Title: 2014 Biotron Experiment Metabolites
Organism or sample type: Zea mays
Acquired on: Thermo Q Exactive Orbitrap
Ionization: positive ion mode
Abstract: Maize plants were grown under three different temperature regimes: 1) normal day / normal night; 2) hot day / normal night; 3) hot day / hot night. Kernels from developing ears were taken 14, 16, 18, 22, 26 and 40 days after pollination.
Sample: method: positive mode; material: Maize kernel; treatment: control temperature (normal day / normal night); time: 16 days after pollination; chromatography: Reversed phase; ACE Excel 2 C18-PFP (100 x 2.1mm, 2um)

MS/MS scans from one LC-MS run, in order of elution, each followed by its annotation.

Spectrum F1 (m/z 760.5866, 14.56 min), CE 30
86.0973 7 C5H12N+
184.0736 100 C5H15NO4P+
185.0765 4
Annotation: PC 34:1, C42H82NO8P, [M+H]+; phosphatidylcholine by its class-specific fragments. Sum composition; the individual chains are not resolved.

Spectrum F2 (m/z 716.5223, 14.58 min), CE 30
57.0709 37 C4H9+
71.0865 31 C5H11+
81.0709 42 C6H9+
83.0866 23 C6H11+
85.1020 21 C6H13+
95.0861 27 C7H11+
107.0859 26 C8H11+
109.1020 67 C8H13+
239.2382 21 C16H31O+
575.5033 100 C37H67O4+
Annotation: Lipid: PE 34:2 (C39H74NO8P, [M+H]+).

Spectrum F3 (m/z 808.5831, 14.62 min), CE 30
67.0550 5
81.0706 6 C6H9+
86.0972 36 C5H12N+
95.0863 8 C7H11+
109.1018 5 C8H13+
146.9821 100 C2H5NaO4P+
465.2384 4
603.5364 16
625.5163 20
626.5204 6
Annotation: Level 3: C44H84NO8P | [M+Na]+ | PC 36:2 or isomer. Class: phosphatidylcholine.

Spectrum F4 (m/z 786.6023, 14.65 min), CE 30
86.0972 7 C5H12N+
184.0737 100 C5H15NO4P+
Annotation: Fragments are those of a phosphatidylcholine. Mass fits PC 36:2, C44H84NO8P, as [M+H]+.

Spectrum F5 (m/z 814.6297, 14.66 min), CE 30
86.0972 7 C5H12N+
125.0003 3
184.0736 100 C5H15NO4P+
185.0772 5
Annotation: phosphatidylcholine; PC 38:2; C46H88NO8P; [M+H]+.

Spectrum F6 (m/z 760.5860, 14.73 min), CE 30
86.0972 6 C5H12N+
184.0737 100 C5H15NO4P+
185.0773 4
Annotation: Fragments are those of a phosphatidylcholine. Mass fits PC 34:1, C42H82NO8P, as [M+H]+.

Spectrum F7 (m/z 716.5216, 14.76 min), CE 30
57.0707 49 C4H9+
67.0551 56 C5H7+
71.0861 51 C5H11+
81.0706 100 C6H9+
83.0864 41 C6H11+
85.1021 38 C6H13+
95.0861 89 C7H11+
109.1017 48 C8H13+
123.1172 41 C9H15+
575.5029 83 C37H67O4+
Annotation: Level 3: PE 34:2 | C39H74NO8P | [M+H]+. Only the total of carbons and double bonds is known.

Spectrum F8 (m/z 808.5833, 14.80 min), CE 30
67.0550 4
71.0864 4
81.0705 7 C6H9+
86.0973 35 C5H12N+
95.0863 7 C7H11+
109.1018 5 C8H13+
146.9821 100 C2H5NaO4P+
603.5360 14
625.5165 21
626.5211 4
Annotation: [M+Na]+ of C44H84NO8P. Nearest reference: PC 36:2; the fit is partial. Belongs to phosphatidylcholine.

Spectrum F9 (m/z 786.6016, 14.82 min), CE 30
86.0972 7 C5H12N+
184.0735 100 C5H15NO4P+
Annotation: [M+H]+ of PC 36:2, C44H84NO8P (rule-based lipid annotation).

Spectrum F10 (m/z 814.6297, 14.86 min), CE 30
86.0972 10 C5H12N+
184.0738 100 C5H15NO4P+
185.0772 5
Annotation: [M+H]+ of PC 38:2, C46H88NO8P (rule-based lipid annotation). Sum composition; the individual chains are not resolved.

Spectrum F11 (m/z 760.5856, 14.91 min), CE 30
86.0974 7 C5H12N+
184.0740 100 C5H15NO4P+
185.0782 4
Annotation: Fragments are those of a phosphatidylcholine. Mass fits PC 34:1, C42H82NO8P, as [M+H]+.

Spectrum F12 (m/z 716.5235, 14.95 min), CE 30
57.0709 67 C4H9+
67.0552 53 C5H7+
71.0863 69 C5H11+
81.0706 100 C6H9+
83.0862 33 C6H11+
85.1019 39 C6H13+
95.0862 96 C7H11+
109.1018 37 C8H13+
123.1174 36 C9H15+
575.5031 73 C37H67O4+
Annotation: phosphatidylethanolamine; PE 34:2; C39H74NO8P; [M+H]+. Sum composition; the individual chains are not resolved.

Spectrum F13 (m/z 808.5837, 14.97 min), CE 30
67.0551 4
71.0865 4
81.0707 7 C6H9+
86.0973 33 C5H12N+
95.0864 6 C7H11+
109.1017 4 C8H13+
146.9823 100 C2H5NaO4P+
603.5361 14
625.5167 20
626.5234 5
Annotation: C44H84NO8P, [M+Na]+: PC 36:2 or an isomer (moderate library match). Belongs to phosphatidylcholine.

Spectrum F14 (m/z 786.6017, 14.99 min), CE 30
86.0971 7 C5H12N+
184.0734 100 C5H15NO4P+
Annotation: Lipid: PC 36:2 (C44H84NO8P, [M+H]+).

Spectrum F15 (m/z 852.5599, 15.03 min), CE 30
67.0548 20 C5H7+
71.0867 18 C5H11+
81.0706 71 C6H9+
83.0862 19 C6H11+
95.0863 83 C7H11+
109.1020 25 C8H13+
123.1175 18 C9H15+
184.0737 60 C5H15NO4P+
221.9816 18 C5H5NO7P+
575.5002 100
Annotation: phosphatidylcholine; PC 42:11; C50H78NO8P; [M+H]+.

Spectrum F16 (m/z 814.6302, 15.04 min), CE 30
86.0971 8 C5H12N+
184.0735 100 C5H15NO4P+
185.0774 5
Annotation: [M+H]+ of PC 38:2, C46H88NO8P (rule-based lipid annotation). Only the total of carbons and double bonds is known.

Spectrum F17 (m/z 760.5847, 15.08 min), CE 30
86.0973 7 C5H12N+
184.0738 100 C5H15NO4P+
185.0776 4
Annotation: Fragments are those of a phosphatidylcholine. Mass fits PC 34:1, C42H82NO8P, as [M+H]+.

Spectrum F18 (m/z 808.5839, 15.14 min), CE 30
57.0711 4
71.0868 4
81.0710 7 C6H9+
86.0976 33 C5H12N+
95.0867 6 C7H11+
146.9827 100 C2H5NaO4P+
603.5381 13
604.5453 4
625.5185 21
626.5264 5 C35H74NNaO4P+
Annotation: Level 3: C44H84NO8P | [M+Na]+ | PC 36:2 or isomer. Class: phosphatidylcholine.

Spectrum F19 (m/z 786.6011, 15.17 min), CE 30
86.0972 7 C5H12N+
184.0735 100 C5H15NO4P+
Annotation: Level 3: PC 36:2 | C44H84NO8P | [M+H]+. Only the total of carbons and double bonds is known.

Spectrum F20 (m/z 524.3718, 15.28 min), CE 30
86.0975 11 C5H12N+
86.8704 5
104.1074 77 C5H14NO+
163.1284 5
178.2011 5
184.0740 100 C5H15NO4P+
282.7031 6
302.0024 6
363.7785 6
Annotation: Lipid: LPC 18:0 (C26H54NO7P, [M+H]+).

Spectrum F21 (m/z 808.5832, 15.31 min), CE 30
57.0709 4
67.0551 4
71.0865 5
81.0707 6 C6H9+
86.0973 33 C5H12N+
95.0863 7 C7H11+
109.1019 5 C8H13+
146.9822 100 C2H5NaO4P+
603.5353 14
625.5165 18
Annotation: Tentative: PC 36:2 (C44H84NO8P, [M+Na]+). Sum composition; the individual chains are not resolved. Compound class: phosphatidylcholine.

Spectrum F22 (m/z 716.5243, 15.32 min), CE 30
57.0709 64 C4H9+
67.0551 70 C5H7+
71.0863 60 C5H11+
81.0707 100 C6H9+
83.0862 41 C6H11+
85.1021 45 C6H13+
92.1027 65
95.0864 99 C7H11+
109.1018 62 C8H13+
575.5043 78 C37H67O4+
Annotation: [M+H]+ of PE 34:2, C39H74NO8P (rule-based lipid annotation).

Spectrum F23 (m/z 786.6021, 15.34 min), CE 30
86.0972 7 C5H12N+
184.0737 100 C5H15NO4P+
Annotation: phosphatidylcholine; PC 36:2; C44H84NO8P; [M+H]+.

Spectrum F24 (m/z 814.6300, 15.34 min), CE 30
86.0972 8 C5H12N+
184.0737 100 C5H15NO4P+
185.0774 7
Annotation: PC 38:2, C46H88NO8P, [M+H]+; phosphatidylcholine by its class-specific fragments.

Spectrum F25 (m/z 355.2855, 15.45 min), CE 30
67.0551 55
69.0709 37
81.0706 89 C6H9+
83.0862 48 C6H11+
95.0862 100 C7H11+
103.0760 58
109.1018 72 C8H13+
123.1173 47 C9H15+
245.2266 39 C18H29+
263.2384 40 C18H31O+
Annotation: C21H38O4, [M+H]+: MG 18:2 or an isomer (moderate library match). Belongs to monoacylglycerol.

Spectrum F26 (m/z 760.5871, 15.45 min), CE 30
86.0972 7 C5H12N+
184.0735 100 C5H15NO4P+
185.0777 3
Annotation: PC 34:1, C42H82NO8P, [M+H]+; phosphatidylcholine by its class-specific fragments.

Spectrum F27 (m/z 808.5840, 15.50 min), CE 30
67.0550 5
71.0864 4
81.0706 6 C6H9+
86.0971 33 C5H12N+
95.0862 7 C7H11+
109.1017 5 C8H13+
146.9820 100 C2H5NaO4P+
465.2382 5
603.5348 15
625.5158 24
Annotation: C44H84NO8P, [M+Na]+: PC 36:2 or an isomer (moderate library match). Class: phosphatidylcholine.

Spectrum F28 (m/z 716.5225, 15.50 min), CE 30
57.0708 53 C4H9+
67.0550 57 C5H7+
69.0708 47 C5H9+
71.0863 68 C5H11+
81.0706 86 C6H9+
83.0861 49 C6H11+
85.1018 39 C6H13+
95.0861 100 C7H11+
109.1017 61 C8H13+
575.5047 75 C37H67O4+
Annotation: [M+H]+ of PE 34:2, C39H74NO8P (rule-based lipid annotation).

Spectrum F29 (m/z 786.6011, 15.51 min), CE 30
86.0975 7 C5H12N+
184.0742 100 C5H15NO4P+
Annotation: [M+H]+ of PC 36:2, C44H84NO8P (rule-based lipid annotation).

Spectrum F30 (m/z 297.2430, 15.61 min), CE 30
69.0708 98 C5H9+
81.0706 90 C6H9+
83.0864 49 C6H11+
93.0705 29 C7H9+
95.0861 100 C7H11+
97.1014 36 C7H13+
107.0858 34 C8H11+
109.1018 40 C8H13+
113.0855 24
121.1016 47 C9H13+
Annotation: Level 3: C18H32O3 | [M+H]+ | FA 18:2;O or isomer. Compound class: fatty acid.

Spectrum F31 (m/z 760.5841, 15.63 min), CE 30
86.0971 7 C5H12N+
184.0733 100 C5H15NO4P+
185.0771 4
Annotation: [M+H]+ of PC 34:1, C42H82NO8P (rule-based lipid annotation).

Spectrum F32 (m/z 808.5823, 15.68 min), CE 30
57.0708 4
67.0550 5
81.0705 8 C6H9+
86.0971 35 C5H12N+
95.0862 7 C7H11+
109.1017 4 C8H13+
146.9820 100 C2H5NaO4P+
603.5350 14
625.5161 21
626.5203 6
Annotation: C44H84NO8P, [M+Na]+: PC 36:2 or an isomer (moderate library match). Belongs to phosphatidylcholine.

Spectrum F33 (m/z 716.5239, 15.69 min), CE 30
57.0707 43 C4H9+
67.0550 37 C5H7+
71.0863 66 C5H11+
81.0705 89 C6H9+
83.0864 45 C6H11+
85.1018 39 C6H13+
95.0862 93 C7H11+
109.1018 58 C8H13+
123.1173 46 C9H15+
575.5035 100 C37H67O4+
Annotation: Lipid: PE 34:2 (C39H74NO8P, [M+H]+).

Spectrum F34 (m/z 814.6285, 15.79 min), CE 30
86.0972 8 C5H12N+
184.0735 100 C5H15NO4P+
185.0770 5
Annotation: Level 3: PC 38:2 | C46H88NO8P | [M+H]+.

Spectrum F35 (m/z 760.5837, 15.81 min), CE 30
86.0971 7 C5H12N+
184.0734 100 C5H15NO4P+
185.0768 4
Annotation: Fragments are those of a phosphatidylcholine. Mass fits PC 34:1, C42H82NO8P, as [M+H]+.

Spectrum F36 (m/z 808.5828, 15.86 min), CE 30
67.0549 4
71.0862 4
81.0705 6 C6H9+
86.0970 33 C5H12N+
95.0861 7 C7H11+
109.1015 5 C8H13+
146.9817 100 C2H5NaO4P+
603.5342 14
625.5146 22
626.5211 5
Annotation: C44H84NO8P, [M+Na]+: PC 36:2 or an isomer (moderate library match). Sum composition; the individual chains are not resolved. (phosphatidylcholine)

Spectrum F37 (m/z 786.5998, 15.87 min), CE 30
86.0971 7 C5H12N+
184.0734 100 C5H15NO4P+
Annotation: phosphatidylcholine; PC 36:2; C44H84NO8P; [M+H]+.

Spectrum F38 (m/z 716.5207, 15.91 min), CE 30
57.0708 62 C4H9+
67.0550 59 C5H7+
71.0863 29 C5H11+
81.0709 100 C6H9+
95.0861 70 C7H11+
109.1014 66 C8H13+
123.1174 28 C9H15+
262.2527 72 C18H32N+
263.2566 28
575.5023 61
Annotation: Fragments are those of a phosphatidylethanolamine. Mass fits PE 34:2, C39H74NO8P, as [M+H]+.
